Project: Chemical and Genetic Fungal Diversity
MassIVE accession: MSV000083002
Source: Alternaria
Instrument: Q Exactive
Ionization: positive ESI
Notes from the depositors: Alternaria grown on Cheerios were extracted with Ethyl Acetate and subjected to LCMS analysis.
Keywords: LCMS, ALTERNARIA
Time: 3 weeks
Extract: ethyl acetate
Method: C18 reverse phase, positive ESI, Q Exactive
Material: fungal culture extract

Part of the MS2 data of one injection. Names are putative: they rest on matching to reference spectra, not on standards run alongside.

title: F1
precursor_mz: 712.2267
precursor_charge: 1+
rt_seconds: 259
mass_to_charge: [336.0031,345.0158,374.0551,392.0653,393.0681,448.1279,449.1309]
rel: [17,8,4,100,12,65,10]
Unassigned.

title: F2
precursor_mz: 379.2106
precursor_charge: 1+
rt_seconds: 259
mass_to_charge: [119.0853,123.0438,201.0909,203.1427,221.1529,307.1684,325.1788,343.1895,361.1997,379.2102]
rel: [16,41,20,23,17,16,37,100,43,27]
C21H31O6+; most likely C21H30O6 as [M+H]+. No structure assigned. Confidence 0.93.
Peak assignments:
- 379.2102 precursor
- 361.1997 C21H29O5+ (loss of H2O)
- 343.1895 C21H27O4+ (loss of 2 H2O)
- 325.1788 C21H25O3+ (loss of 3 H2O)
- 307.1684 C21H23O2+ (loss of H8O4)
- 221.1529 C14H21O2+
- 203.1427 C14H19O+
- 201.0909 C13H13O2+
- 123.0438 C7H7O2+
- 119.0853 C9H11+

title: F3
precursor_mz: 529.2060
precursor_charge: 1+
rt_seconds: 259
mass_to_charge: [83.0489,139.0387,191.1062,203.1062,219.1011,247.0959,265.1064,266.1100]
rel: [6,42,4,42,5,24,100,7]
Composition C28H33O10+; not identified further. Confidence 0.99.
Peak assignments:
- 265.1064 C14H17O5+
- 247.0959 C14H15O4+
- 219.1011 C13H15O3+
- 203.1062 C13H15O2+
- 191.1062 C12H15O2+
- 139.0387 C7H7O3+
- 83.0489 C5H7O+

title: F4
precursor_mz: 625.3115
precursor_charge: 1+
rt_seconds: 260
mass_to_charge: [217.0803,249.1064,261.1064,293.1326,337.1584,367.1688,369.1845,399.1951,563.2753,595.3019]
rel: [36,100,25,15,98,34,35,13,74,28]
Unknown.

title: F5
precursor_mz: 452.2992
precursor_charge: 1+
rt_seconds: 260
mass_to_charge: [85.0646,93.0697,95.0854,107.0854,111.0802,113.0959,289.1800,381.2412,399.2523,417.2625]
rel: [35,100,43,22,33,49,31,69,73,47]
C25H42NO6+; most likely C25H38O6 as [M+NH4]+. No structure assigned. Confidence 0.97.
Peak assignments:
- 417.2625 C25H37O5+ (loss of H2O + NH3)
- 399.2523 C25H35O4+ (loss of 2 H2O + NH3)
- 381.2412 C25H33O3+ (loss of H9NO3)
- 289.1800 C18H25O3+
- 113.0959 C7H13O+
- 111.0802 C7H11O+
- 107.0854 C8H11+
- 95.0854 C7H11+
- 93.0697 C7H9+
- 85.0646 C5H9O+

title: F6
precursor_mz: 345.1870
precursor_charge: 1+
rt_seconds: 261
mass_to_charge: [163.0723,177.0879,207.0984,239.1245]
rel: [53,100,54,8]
Composition C13H25N6O5+; not identified further. This ion alone may not settle the call. Confidence 0.91.
Peak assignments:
- 239.1245 C9H15N6O2+
- 177.0879 C7H9N6+
- 163.0723 C6H7N6+

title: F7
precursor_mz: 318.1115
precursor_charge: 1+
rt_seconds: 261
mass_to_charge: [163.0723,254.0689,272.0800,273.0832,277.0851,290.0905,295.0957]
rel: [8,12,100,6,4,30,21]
Unknown.

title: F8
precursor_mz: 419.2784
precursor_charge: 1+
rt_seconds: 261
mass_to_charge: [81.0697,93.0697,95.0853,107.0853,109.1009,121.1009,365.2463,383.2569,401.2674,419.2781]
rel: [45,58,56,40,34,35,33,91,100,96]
C25H39O5+; most likely C25H38O5 as [M+H]+. No structure assigned. Confidence 0.87.
Peak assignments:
- 419.2781 precursor
- 401.2674 C25H37O4+ (loss of H2O)
- 383.2569 C25H35O3+ (loss of 2 H2O)
- 365.2463 C25H33O2+ (loss of 3 H2O)
- 121.1009 C9H13+
- 109.1009 C8H13+
- 107.0853 C8H11+
- 95.0853 C7H11+
- 93.0697 C7H9+
- 81.0697 C6H9+

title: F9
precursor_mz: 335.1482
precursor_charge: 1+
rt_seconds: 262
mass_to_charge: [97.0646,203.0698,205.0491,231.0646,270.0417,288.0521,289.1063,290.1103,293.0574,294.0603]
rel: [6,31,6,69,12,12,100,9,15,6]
C18H23O6+; most likely C18H22O6 as [M+H]+. No structure assigned. Confidence 0.90.
Peak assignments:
- 289.1063 C16H17O5+ (loss of C2H6O)
- 231.0646 C13H11O4+
- 205.0491 C11H9O4+
- 203.0698 C12H11O3+
- 97.0646 C6H9O+

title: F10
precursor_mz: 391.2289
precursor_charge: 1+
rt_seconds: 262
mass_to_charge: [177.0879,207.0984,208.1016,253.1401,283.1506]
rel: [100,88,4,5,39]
Level 2: Hexa(methoxymethyl)melamine | C15H30N6O6 | [M+H]+ | COCN(COC)c1nc(N(COC)COC)nc(N(COC)COC)n1.
Peak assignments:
- 207.0984 C8H11N6O+
- 177.0879 C7H9N6+

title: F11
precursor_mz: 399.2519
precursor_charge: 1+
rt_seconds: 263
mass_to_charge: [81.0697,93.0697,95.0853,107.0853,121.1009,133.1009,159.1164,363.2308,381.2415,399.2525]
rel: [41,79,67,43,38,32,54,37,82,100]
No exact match. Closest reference: terpestacin, CC1=CCC2(C)C(=O)C(=O)C(=C(C)CO)C2CCC(C)C(O)CCC(C)=CCC1 ([M+H]+ 403.2843), shifted by -4.0313 (-H4). Ion C25H35O4+, neutral C25H34O4. The link is tentative. Possibly an in-source product of F5.
Peak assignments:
- 399.2525 precursor
- 381.2415 C25H33O3+ (loss of H2O)
- 363.2308 C25H31O2+ (loss of 2 H2O)
- 159.1164 C12H15+
- 133.1009 C10H13+
- 121.1009 C9H13+
- 107.0853 C8H11+
- 95.0853 C7H11+
- 93.0697 C7H9+
- 81.0697 C6H9+

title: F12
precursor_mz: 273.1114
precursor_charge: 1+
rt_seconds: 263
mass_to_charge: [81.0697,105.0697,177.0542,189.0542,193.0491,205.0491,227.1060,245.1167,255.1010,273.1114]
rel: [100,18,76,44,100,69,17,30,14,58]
Composition C16H17O4+; not identified further. Confidence 1.00.
Peak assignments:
- 273.1114 precursor
- 255.1010 C16H15O3+ (loss of H2O)
- 245.1167 C15H17O3+ (loss of CO)
- 227.1060 C15H15O2+ (loss of CH2O2)
- 205.0491 C11H9O4+ (loss of C5H8)
- 193.0491 C10H9O4+ (loss of C6H8)
- 189.0542 C11H9O3+ (loss of C5H8O)
- 177.0542 C10H9O3+ (loss of C6H8O)
- 105.0697 C8H9+
- 81.0697 C6H9+

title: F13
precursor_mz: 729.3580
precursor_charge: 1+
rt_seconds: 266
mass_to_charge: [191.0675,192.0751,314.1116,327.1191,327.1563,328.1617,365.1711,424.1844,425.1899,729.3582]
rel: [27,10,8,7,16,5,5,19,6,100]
Unassigned.

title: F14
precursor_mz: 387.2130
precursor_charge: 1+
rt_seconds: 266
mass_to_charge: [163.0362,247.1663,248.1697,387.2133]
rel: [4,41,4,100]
C21H32NaO5+; most likely C21H32O5 as [M+Na]+. No structure assigned. Confidence 0.98.
Peak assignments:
- 387.2133 precursor
- 247.1663 C14H24NaO2+
- 163.0362 C7H8NaO3+
Candidates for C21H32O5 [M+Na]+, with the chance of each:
- Talarolutin B, CC1CC(=O)C2=C(O1)OC1(C)CCC3C(C)(C)C(O)CC(O)C3(C)C1C2: 22%
- Tricycloalternarene 6a, CC(CCC(O)C(C)(C)O)C1=CCC2(C)OC3=C(CC12)C(=O)CCC3O: 11%
- Tricycloalternarene E, CC(CO)CCCC(C)C1=CCC2(C)OC3=C(CC12O)C(=O)C(O)CC3: 11%
- Tricycloalternarene 6b, CC(CCC(O)C(C)(C)O)C1=CCC2(C)OC3=C(CC12)C(=O)C(O)CC3: 8%
- something else: 48%

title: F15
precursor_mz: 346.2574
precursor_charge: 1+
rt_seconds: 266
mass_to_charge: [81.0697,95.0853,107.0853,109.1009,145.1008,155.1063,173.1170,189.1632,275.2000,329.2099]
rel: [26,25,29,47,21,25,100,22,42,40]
C18H36NO5+; most likely C18H32O5 as [M+NH4]+. No structure assigned. Confidence 0.97.
Peak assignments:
- 275.2000 C18H27O2+ (loss of H9NO3)
- 189.1632 C14H21+
- 173.1170 C9H17O3+
- 155.1063 C9H15O2+
- 145.1008 C11H13+
- 109.1009 C8H13+
- 107.0853 C8H11+
- 95.0853 C7H11+
- 81.0697 C6H9+

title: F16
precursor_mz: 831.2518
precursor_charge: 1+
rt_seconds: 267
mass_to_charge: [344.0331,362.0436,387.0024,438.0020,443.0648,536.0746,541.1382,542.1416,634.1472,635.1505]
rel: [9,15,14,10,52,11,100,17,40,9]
No annotation.

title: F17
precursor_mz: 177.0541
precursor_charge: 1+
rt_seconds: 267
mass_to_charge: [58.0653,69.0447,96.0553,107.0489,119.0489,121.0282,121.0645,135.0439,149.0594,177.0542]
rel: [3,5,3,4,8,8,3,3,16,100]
Tentative composition C10H9O3+. Confidence 0.76.
Peak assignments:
- 177.0542 precursor
- 149.0594 C9H9O2+ (loss of CO)
- 135.0439 C8H7O2+ (loss of C2H2O)
- 121.0645 C8H9O+ (loss of C2O2)
- 121.0282 C7H5O2+ (loss of C3H4O)
- 119.0489 C8H7O+ (loss of C2H2O2)
- 107.0489 C7H7O+ (loss of C3H2O2)

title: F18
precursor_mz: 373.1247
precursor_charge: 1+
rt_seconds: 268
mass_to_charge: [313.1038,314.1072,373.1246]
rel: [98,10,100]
C18H22NaO7+; most likely C18H22O7 as [M+Na]+. No structure assigned. Confidence 1.00.
Peak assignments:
- 373.1246 precursor
- 313.1038 C16H18NaO5+ (loss of C2H4O2)
Candidates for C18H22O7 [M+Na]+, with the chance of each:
- Alterchromanone A, CC(=O)OC(C)CCCC1CC(=O)c2c(CC(=O)O)cc(O)cc2O1: 9%
- CC(=O)OC1CCCC(C)OC(=O)Cc2cc(O)cc(O)c2C(=O)C1 (in silico): 4%
- something else: 87%

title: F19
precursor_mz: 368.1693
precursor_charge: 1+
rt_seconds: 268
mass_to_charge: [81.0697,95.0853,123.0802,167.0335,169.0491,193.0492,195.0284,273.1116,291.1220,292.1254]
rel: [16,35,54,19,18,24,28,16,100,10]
C18H26NO7+; most likely C18H22O7 as [M+NH4]+. No structure assigned. Confidence 1.00.
Peak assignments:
- 291.1220 C16H19O5+ (loss of C2H7NO2)
- 273.1116 C16H17O4+ (loss of C2H9NO3)
- 195.0284 C9H7O5+
- 193.0492 C10H9O4+
- 169.0491 C8H9O4+
- 167.0335 C8H7O4+
- 123.0802 C8H11O+
- 95.0853 C7H11+
- 81.0697 C6H9+
Candidates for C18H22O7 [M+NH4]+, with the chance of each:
- CC(=O)OC1CCCC(C)OC(=O)Cc2cc(O)cc(O)c2C(=O)C1 (in silico): 15%
- Alterchromanone A, CC(=O)OC(C)CCCC1CC(=O)c2c(CC(=O)O)cc(O)cc2O1: 6%
- something else: 79%

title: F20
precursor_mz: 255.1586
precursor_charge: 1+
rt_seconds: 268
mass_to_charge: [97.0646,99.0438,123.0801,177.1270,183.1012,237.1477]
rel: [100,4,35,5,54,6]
Tentative composition C14H23O4+. Confidence 0.84.
Peak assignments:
- 237.1477 C14H21O3+ (loss of H2O)
- 183.1012 C10H15O3+ (loss of C4H8O)
- 177.1270 C12H17O+ (loss of C2H6O3)
- 123.0801 C8H11O+
- 99.0438 C5H7O2+
- 97.0646 C6H9O+

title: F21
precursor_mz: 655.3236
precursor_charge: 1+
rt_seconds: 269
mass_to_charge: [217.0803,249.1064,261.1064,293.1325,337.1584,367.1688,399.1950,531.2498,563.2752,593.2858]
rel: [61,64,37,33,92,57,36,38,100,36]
Unassigned.

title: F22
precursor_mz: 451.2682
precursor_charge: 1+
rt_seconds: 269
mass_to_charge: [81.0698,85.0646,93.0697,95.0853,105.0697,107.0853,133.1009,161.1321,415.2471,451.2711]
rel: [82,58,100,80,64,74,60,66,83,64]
No confident match or formula.

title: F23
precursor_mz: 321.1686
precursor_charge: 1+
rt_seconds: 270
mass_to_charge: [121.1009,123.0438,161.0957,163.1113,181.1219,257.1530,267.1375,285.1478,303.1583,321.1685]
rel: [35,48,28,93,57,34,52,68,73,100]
C18H25O5+; most likely C18H24O5 as [M+H]+. No structure assigned. Confidence 0.97.
Peak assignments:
- 321.1685 precursor
- 303.1583 C18H23O4+ (loss of H2O)
- 285.1478 C18H21O3+ (loss of 2 H2O)
- 267.1375 C18H19O2+ (loss of 3 H2O)
- 257.1530 C17H21O2+ (loss of CH2O2 + H2O)
- 181.1219 C11H17O2+
- 163.1113 C11H15O+
- 161.0957 C11H13O+
- 123.0438 C7H7O2+
- 121.1009 C9H13+
Candidates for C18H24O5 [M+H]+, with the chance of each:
- CC12CCC3C(CCC4(O)C(O)C(=O)C=CC34O)C1CCC2=O: 4%
- Tricycloalternarene L, CC(CCC(=O)O)C1=CCC2(C)OC3=C(CC12)C(=O)CCC3O: 3%
- Tricycloalternarene a, CC(CCC(=O)O)C1=CCC2(C)OC3=C(CC12)C(=O)C(O)CC3: 3%
- something else: 90%

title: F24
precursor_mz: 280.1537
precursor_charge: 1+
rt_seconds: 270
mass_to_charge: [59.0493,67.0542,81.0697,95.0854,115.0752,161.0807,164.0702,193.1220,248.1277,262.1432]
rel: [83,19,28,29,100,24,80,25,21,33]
Composition C15H22NO4+; not identified further. Likely class: Benzene and substituted derivatives. Confidence 1.00.
Peak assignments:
- 262.1432 C15H20NO3+ (loss of H2O)
- 248.1277 C14H18NO3+ (loss of CH4O)
- 193.1220 C12H17O2+ (loss of C3H5NO2)
- 164.0702 C9H10NO2+
- 161.0807 C7H13O4+
- 115.0752 C6H11O2+
- 95.0854 C7H11+
- 81.0697 C6H9+
- 67.0542 C5H7+
- 59.0493 C3H7O+

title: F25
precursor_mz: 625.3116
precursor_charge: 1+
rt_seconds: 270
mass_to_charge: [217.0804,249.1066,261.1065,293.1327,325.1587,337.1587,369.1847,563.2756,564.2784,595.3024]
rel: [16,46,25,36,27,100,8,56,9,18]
No confident match or formula.

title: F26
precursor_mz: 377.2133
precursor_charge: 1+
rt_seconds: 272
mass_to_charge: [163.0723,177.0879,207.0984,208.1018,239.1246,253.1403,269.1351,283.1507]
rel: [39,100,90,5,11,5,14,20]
Level 2: C14H28N6O6 | [M+H]+ | COCN(COC)c1nc(N(CO)COC)nc(N(COC)COC)n1.
Peak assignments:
- 283.1507 C11H19N6O3+ (loss of C3H10O3)
- 207.0984 C8H11N6O+
- 177.0879 C7H9N6+
- 163.0723 C6H7N6+

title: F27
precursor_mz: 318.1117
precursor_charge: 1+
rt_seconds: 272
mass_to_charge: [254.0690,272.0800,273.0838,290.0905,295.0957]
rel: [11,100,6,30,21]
No annotation.

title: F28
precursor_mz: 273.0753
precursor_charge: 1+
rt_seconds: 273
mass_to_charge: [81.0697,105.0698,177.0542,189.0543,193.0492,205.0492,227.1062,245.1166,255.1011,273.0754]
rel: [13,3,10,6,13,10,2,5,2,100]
C15H13O5+; most likely C15H12O5 as [M+H]+. No structure assigned. Confidence 0.95.
Peak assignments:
- 273.0754 precursor
- 205.0492 C11H9O4+ (loss of C4H4O)
- 193.0492 C10H9O4+ (loss of C5H4O)
- 189.0543 C11H9O3+ (loss of C4H4O2)
- 177.0542 C10H9O3+ (loss of C5H4O2)
- 105.0698 C8H9+

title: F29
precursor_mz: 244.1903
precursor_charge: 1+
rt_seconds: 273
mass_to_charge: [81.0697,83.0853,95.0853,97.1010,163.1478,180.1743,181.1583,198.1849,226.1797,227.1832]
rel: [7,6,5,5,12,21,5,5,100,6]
C13H26NO3+; most likely C13H25NO3 as [M+H]+. No structure assigned. Confidence 0.99.
Peak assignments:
- 226.1797 C13H24NO2+ (loss of H2O)
- 198.1849 C12H24NO+ (loss of CH2O2)
- 181.1583 C12H21O+ (loss of CH5NO2)
- 180.1743 C12H22N+ (loss of CH2O2 + H2O)
- 163.1478 C12H19+ (loss of CH7NO3)
- 97.1010 C7H13+
- 95.0853 C7H11+
- 83.0853 C6H11+
- 81.0697 C6H9+
Candidates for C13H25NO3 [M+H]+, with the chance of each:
- 13-amino-13-oxotridecanoic acid, NC(=O)CCCCCCCCCCCC(=O)O (in silico): 21%
- something else: 79%

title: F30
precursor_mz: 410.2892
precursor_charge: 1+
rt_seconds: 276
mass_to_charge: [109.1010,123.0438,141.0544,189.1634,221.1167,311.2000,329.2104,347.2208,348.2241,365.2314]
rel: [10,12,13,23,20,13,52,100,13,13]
C23H40NO5+; most likely C23H36O5 as [M+NH4]+. No structure assigned. Confidence 0.96.
Peak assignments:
- 365.2314 C21H33O5+ (loss of C2H7N)
- 347.2208 C21H31O4+ (loss of C2H9NO)
- 329.2104 C21H29O3+ (loss of C2H11NO2)
- 311.2000 C21H27O2+ (loss of C2H13NO3)
- 221.1167 C13H17O3+
- 189.1634 C14H21+
- 141.0544 C7H9O3+
- 123.0438 C7H7O2+
- 109.1010 C8H13+
